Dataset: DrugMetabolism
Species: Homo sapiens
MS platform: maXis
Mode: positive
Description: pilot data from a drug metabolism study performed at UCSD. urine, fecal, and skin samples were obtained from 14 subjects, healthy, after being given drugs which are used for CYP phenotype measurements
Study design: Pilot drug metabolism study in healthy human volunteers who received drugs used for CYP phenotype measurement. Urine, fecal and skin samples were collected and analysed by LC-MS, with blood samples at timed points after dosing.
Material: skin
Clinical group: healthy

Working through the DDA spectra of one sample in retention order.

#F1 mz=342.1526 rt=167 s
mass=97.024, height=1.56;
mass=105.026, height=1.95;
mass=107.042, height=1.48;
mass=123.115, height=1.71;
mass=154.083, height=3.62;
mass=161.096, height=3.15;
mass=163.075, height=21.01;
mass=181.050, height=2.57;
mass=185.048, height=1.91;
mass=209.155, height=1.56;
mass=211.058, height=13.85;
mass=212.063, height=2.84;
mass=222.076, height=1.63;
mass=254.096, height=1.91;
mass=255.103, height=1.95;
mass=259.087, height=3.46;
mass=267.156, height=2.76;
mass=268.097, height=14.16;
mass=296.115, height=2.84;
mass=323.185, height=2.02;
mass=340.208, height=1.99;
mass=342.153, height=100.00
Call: Likely formula C14H25NO7 ([M+Na]+, ion C14H25NNaO7+). Another ion of the same compound would help confirm this. (p = 0.92).
Assigned peaks: 342.153: C14H25NNaO7+ precursor; 267.156: C13H24NaO4+ (CHNO3 lost); 254.096: C10H17NNaO5+ (C4H8O2 lost); 222.076: C11H12NO4+; 211.058: C8H12NaO5+; 181.050: C9H9O4+; 163.075: C10H11O2+; 161.096: C11H13O+; 154.083: C6H13NNaO2+

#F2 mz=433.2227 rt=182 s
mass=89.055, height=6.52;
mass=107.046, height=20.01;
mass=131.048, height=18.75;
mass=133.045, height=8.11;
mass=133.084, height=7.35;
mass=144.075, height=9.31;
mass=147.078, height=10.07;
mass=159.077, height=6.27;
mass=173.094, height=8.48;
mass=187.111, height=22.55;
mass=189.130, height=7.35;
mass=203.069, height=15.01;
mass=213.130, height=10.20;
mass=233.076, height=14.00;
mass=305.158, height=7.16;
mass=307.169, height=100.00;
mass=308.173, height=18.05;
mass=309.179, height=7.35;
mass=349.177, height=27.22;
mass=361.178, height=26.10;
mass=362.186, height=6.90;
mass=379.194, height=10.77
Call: Likely formula C24H32O7 ([M+H]+, ion C24H33O7+). (p = 0.97).
Assigned peaks: 361.178: C24H25O3+ (H8O4 lost); 349.177: C23H25O3+ (CH8O4 lost); 307.169: C21H23O2+; 305.158: C14H25O7+; 203.069: C12H11O3+; 187.111: C13H15O+; 173.094: C12H13O+; 147.078: C10H11O+; 131.048: C9H7O+

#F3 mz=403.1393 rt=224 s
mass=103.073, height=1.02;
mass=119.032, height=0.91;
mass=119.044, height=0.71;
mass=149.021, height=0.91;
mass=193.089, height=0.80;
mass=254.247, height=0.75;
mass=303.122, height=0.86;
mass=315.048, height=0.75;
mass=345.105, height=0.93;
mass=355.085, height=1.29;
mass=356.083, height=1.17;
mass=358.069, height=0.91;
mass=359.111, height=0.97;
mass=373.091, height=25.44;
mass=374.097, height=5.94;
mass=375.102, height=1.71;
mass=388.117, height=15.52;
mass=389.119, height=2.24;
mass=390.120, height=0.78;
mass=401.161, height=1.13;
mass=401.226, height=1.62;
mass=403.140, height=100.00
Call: Likely formula C21H22O8 ([M+H]+, ion C21H23O8+). Likely class: Flavonoids. (p = 0.98).
Possible structures for C21H22O8 [M+H]+ (probability): 0.24 Hexamethylquercetagetin, COc1ccc(-c2oc3cc(OC)c(OC)c(OC)c3c(=O)c2OC)cc1OC; 0.04 COc1ccc(OC)c(-c2cc(=O)c3c(OC)c(OC)c(OC)c(OC)c3o2)c1; 0.72 other
Assigned peaks: 403.140: C21H23O8+ precursor; 373.091: C19H17O8+ (C2H6 lost)
